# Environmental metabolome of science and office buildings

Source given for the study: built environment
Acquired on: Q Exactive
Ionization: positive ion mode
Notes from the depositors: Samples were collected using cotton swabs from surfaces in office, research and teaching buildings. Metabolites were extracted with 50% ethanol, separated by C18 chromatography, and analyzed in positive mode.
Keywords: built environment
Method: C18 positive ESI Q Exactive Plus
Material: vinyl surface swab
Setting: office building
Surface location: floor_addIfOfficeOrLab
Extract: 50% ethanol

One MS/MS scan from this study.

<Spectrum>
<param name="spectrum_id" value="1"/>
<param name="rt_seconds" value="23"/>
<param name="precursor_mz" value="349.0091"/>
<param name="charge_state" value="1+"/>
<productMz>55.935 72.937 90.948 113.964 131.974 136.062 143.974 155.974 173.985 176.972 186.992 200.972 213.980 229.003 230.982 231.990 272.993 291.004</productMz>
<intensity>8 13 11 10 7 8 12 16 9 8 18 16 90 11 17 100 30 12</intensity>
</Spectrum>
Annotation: Unassigned.
